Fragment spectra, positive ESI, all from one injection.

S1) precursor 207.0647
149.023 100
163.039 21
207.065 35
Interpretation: The ion is C11H11O4+. Retention time: 556 s.
Peak assignments: 149.023 C8H5O3+ loss of C3H6O; 163.039 C9H7O3+ loss of C2H4O; 207.065 C11H11O4+ precursor

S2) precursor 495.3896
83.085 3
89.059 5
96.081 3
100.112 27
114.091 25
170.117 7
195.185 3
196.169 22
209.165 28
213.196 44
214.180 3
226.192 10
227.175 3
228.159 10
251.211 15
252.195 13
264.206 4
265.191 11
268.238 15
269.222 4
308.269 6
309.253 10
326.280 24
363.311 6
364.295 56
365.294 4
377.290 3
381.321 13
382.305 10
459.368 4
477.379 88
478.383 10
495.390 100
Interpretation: Likely formula C27H50N4O4 ([M+H]+, ion C27H51N4O4+). Likely class: Lactams. Retention time: 557 s.
Peak assignments: 100.112 C6H14N+; 114.091 C6H12NO+; 170.117 C9H16NO2+; 196.169 C12H22NO+; 209.165 C12H21N2O+; 213.196 C12H25N2O+; 226.192 C12H24N3O+; 228.159 C12H22NO3+; 251.211 C15H27N2O+; 252.195 C15H26NO2+; 264.206 C15H26N3O+; 265.191 C15H25N2O2+; 268.238 C15H30N3O+; 269.222 C15H29N2O2+; 308.269 C18H34N3O+; 309.253 C18H33N2O2+; 326.280 C18H36N3O2+; 363.311 C21H39N4O+; 364.295 C21H38N3O2+; 365.294 C25H37N2+; 381.321 C21H41N4O2+; 382.305 C21H40N3O3+; 459.368 C27H47N4O2+ loss of 2 H2O; 477.379 C27H49N4O3+ loss of H2O; 495.390 C27H51N4O4+ precursor

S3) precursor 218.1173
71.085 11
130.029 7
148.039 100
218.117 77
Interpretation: The ion is C13H16NO2+. Retention time: 560 s.
Peak assignments: 71.085 C5H11+; 148.039 C8H6NO2+ loss of C5H10; 218.117 C13H16NO2+ precursor
Chance of each structure: 0.17 2-pentylisoindole-1,3-dione, CCCCCN1C(=O)c2ccccc2C1=O as [M+H]+; 0.05 2-(2,2-dimethylpropyl)isoindole-1,3-dione, CC(C)(C)CN1C(=O)c2ccccc2C1=O as [M+H]+; 0.05 2-[(2S)-2-methylbutyl]isoindole-1,3-dione, CCC(C)CN1C(=O)c2ccccc2C1=O as [M+H]+; 0.05 2-(3-methylbutyl)isoindole-1,3-dione, CC(C)CCN1C(=O)c2ccccc2C1=O as [M+H]+; 0.03 2-(3-methylbutylcarbamoyl)benzoic acid, CC(C)CCNC(=O)c1ccccc1C(=O)O as [M+H-H2O]+; 0.65 not listed

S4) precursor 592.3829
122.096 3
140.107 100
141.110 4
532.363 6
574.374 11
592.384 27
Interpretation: The ion is C33H54NO8+. Retention time: 578 s.
Peak assignments: 140.107 C8H14NO+; 532.363 C31H50NO6+ loss of C2H4O2; 574.374 C33H52NO7+ loss of H2O; 592.384 C33H54NO8+ precursor

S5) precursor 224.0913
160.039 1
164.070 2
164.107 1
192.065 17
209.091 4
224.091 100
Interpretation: The ion is C11H14NO4+. Retention time: 583 s.
Peak assignments: 160.039 C9H6NO2+ loss of C2H8O2; 164.070 C9H10NO2+ loss of C2H4O2; 192.065 C10H10NO3+ loss of CH4O; 224.091 C11H14NO4+ precursor

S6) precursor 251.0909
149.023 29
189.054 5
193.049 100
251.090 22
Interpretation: The ion is C13H15O5+. Likely class: Benzene and substituted derivatives. Retention time: 586 s.
Peak assignments: 149.023 C8H5O3+; 189.054 C11H9O3+ loss of C2H6O2; 193.049 C10H9O4+ loss of C3H6O; 251.090 C13H15O5+ precursor

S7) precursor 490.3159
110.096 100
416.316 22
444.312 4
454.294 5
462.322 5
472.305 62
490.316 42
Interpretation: The ion is C28H44NO6+. Retention time: 588 s.
Peak assignments: 110.096 C7H12N+; 416.316 C26H42NO3+ loss of C2H2O3; 454.294 C28H40NO4+ loss of 2 H2O; 462.322 C27H44NO5+ loss of CO; 472.305 C28H42NO5+ loss of H2O; 490.316 C28H44NO6+ precursor

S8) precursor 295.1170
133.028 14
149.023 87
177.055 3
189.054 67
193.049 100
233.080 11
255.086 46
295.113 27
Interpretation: The ion is C15H19O6+. Likely class: Benzene and substituted derivatives. Retention time: 590 s.
Peak assignments: 133.028 C8H5O2+; 149.023 C8H5O3+; 189.054 C11H9O3+; 193.049 C10H9O4+; 233.080 C13H13O4+ loss of C2H6O2; 255.086 C12H15O6+ loss of C3H4

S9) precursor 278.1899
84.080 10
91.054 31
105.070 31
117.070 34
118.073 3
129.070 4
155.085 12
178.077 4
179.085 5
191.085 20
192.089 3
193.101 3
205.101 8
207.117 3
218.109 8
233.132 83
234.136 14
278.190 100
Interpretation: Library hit: Amitriptyline; C20H23N; [M+H]+; CN(C)CCC=C1c2ccccc2CCc2ccccc21. Compound class: Dibenzocycloheptenes. Retention time: 598 s.
Peak assignments: 84.080 C5H10N+; 91.054 C7H7+ benzyl/tropylium; 105.070 C8H9+; 117.070 C9H9+; 129.070 C10H9+; 155.085 C12H11+; 179.085 C14H11+ loss of C6H13N; 191.085 C15H11+ loss of C5H13N; 193.101 C15H13+ loss of C5H11N; 205.101 C16H13+ (*C=C1c2ccccc2CCc2ccccc21); 207.117 C16H15+ (*C=C1c2ccccc2CCc2ccccc21); 233.132 C18H17+ loss of C2H7N; 278.190 C20H24N+ precursor

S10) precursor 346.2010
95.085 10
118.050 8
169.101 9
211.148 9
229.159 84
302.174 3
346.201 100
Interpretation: The ion is C20H28NO4+. Retention time: 611 s.
Peak assignments: 95.085 C7H11+; 118.050 C4H8NO3+; 169.101 C13H13+; 211.148 C16H19+; 229.159 C16H21O+; 346.201 C20H28NO4+ precursor

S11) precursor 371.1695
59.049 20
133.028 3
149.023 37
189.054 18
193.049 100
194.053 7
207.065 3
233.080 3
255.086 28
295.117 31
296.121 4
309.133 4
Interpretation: Likely formula C18H26O8 ([M+H]+, ion C18H27O8+). Likely class: Benzene and substituted derivatives. Retention time: 613 s.
Peak assignments: 59.049 C3H7O+; 149.023 C8H5O3+; 189.054 C11H9O3+; 193.049 C10H9O4+; 255.086 C12H15O6+; 295.117 C15H19O6+ loss of C3H8O2; 309.133 C16H21O6+ loss of C2H6O2

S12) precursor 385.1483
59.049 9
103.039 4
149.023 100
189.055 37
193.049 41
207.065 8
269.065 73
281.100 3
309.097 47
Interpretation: Likely formula C18H24O9 ([M+H]+, ion C18H25O9+). Likely class: Benzene and substituted derivatives. Retention time: 619 s.
Peak assignments: 59.049 C3H7O+; 103.039 C4H7O3+; 149.023 C8H5O3+; 189.055 C11H9O3+; 193.049 C10H9O4+; 207.065 C11H11O4+; 269.065 C12H13O7+; 309.097 C15H17O7+ loss of C3H8O2

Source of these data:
Source given for the study: environmental samples
MS platform: Q Exactive
Preparation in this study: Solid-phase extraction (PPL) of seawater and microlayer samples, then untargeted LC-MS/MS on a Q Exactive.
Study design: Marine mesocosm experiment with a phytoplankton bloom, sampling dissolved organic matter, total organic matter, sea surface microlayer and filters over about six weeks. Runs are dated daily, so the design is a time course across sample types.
Material: dissolved organic matter
Extract: solid-phase extraction (PPL)
Setting: seaspray mesocosm
Project: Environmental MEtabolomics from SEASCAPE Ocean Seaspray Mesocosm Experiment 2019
